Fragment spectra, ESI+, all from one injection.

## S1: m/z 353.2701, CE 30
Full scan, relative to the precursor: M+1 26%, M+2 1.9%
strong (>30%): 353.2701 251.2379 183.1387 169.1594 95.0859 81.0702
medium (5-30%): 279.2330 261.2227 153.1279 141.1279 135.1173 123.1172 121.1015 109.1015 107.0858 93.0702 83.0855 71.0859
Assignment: The ion is C21H37O4+. Estimated probability 1.00. Elutes at 1.1 min.
Annotated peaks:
71.0859 = C5H11+
81.0702 = C6H9+
83.0855 = C6H11+
93.0702 = C7H9+
95.0859 = C7H11+
107.0858 = C8H11+
109.1015 = C8H13+
121.1015 = C9H13+
123.1172 = C9H15+
135.1173 = C10H15+
141.1279 = C9H17O+
153.1279 = C10H17O+
169.1594 = C11H21O+
183.1387 = C11H19O2+
251.2379 = C17H31O+
261.2227 = C18H29O+
279.2330 = C18H31O2+
353.2701 = C21H37O4+ precursor

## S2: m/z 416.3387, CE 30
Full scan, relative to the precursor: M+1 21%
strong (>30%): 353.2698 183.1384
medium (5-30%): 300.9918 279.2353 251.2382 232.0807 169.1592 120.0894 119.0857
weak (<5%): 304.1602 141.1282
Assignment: Ion formula probably C23H46NO5+. Estimated probability 0.73. Elutes at 1.1 min.
Annotated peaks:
119.0857 = C9H11+
141.1282 = C9H17O+
169.1592 = C11H21O+
183.1384 = C11H19O2+
251.2382 = C17H31O+
353.2698 = C21H37O4+

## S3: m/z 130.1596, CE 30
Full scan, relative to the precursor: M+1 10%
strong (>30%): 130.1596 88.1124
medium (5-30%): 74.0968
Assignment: The ion is C8H20N+. Estimated probability 1.00. Elutes at 1.0 min.
Annotated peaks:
74.0968 = C4H12N+
88.1124 = C5H14N+
130.1596 = C8H20N+ precursor

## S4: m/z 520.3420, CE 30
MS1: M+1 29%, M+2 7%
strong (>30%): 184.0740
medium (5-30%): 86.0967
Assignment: Ion C26H51NO7P+, likely [M+H]+ of C26H50NO7P; structure open. Class: Glycerophospholipids. Estimated probability 0.92. Elutes at 1.1 min.
Annotated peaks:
86.0967 = C5H12N+
184.0740 = C5H15NO4P+

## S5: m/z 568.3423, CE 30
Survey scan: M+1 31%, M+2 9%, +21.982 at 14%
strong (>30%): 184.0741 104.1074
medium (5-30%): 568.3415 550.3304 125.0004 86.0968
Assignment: LPC 22:6, C30H50NO7P, [M+H]+; lysophosphatidylcholine by its class-specific fragments. Elutes at 1.1 min.
Annotated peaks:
86.0968 = C5H12N+
104.1074 = C5H14NO+
125.0004 = C2H6O4P+
184.0741 = C5H15NO4P+
550.3304 = C30H49NO6P+
568.3415 = C30H51NO7P+ precursor

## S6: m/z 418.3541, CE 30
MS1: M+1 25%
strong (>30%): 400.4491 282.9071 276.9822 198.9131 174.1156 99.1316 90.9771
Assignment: Not annotated. Elutes at 1.1 min.

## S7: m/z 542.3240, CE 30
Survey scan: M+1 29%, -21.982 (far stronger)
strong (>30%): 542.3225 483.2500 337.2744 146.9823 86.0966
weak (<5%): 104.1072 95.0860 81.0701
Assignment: Ion C26H50NNaO7P+, likely [M+Na]+ of C26H50NO7P; structure open. Estimated probability 0.97. Elutes at 1.1 min.
Annotated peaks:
81.0701 = C6H9+
86.0966 = C5H12N+
95.0860 = C7H11+
104.1072 = C5H14NO+
146.9823 = C2H5NaO4P+
337.2744 = C21H37O3+
483.2500 = C23H41NaO7P+
542.3225 = C26H50NNaO7P+ precursor

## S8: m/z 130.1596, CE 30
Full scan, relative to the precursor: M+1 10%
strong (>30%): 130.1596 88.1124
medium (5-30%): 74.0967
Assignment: The ion is C8H20N+. Estimated probability 1.00. Elutes at 1.1 min.
Annotated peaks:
74.0967 = C4H12N+
88.1124 = C5H14N+
130.1596 = C8H20N+ precursor

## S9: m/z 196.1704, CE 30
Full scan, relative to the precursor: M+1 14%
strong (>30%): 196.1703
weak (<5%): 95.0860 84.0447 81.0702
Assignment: The ion is C12H22NO+. Estimated probability 1.00. Elutes at 1.1 min.
Annotated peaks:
81.0702 = C6H9+
84.0447 = C4H6NO+
95.0860 = C7H11+
196.1703 = C12H22NO+ precursor

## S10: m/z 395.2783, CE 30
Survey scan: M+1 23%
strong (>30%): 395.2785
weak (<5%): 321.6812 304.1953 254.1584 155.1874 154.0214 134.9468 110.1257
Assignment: No annotation. Elutes at 1.1 min.

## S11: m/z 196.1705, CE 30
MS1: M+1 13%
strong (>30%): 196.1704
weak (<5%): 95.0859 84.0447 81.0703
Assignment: The ion is C12H22NO+. Estimated probability 1.00. Elutes at 1.1 min.
Annotated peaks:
81.0703 = C6H9+
84.0447 = C4H6NO+
95.0859 = C7H11+
196.1704 = C12H22NO+ precursor

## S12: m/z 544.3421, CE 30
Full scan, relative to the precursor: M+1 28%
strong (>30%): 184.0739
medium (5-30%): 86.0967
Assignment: Level 3: LPC 20:4 | C28H50NO7P | [M+H]+. The chain is known only by its carbons and double bonds. Elutes at 1.0 min.
Annotated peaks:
86.0967 = C5H12N+
184.0739 = C5H15NO4P+

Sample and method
Sample origin: Homo sapiens
Instrument: Thermo Q Exactive Plus Orbitrap
Method: CSH, positive mode
Material: jejunum lumen supernatant
Time: time point 8
Sample metadata: factor: Time point 8
Project: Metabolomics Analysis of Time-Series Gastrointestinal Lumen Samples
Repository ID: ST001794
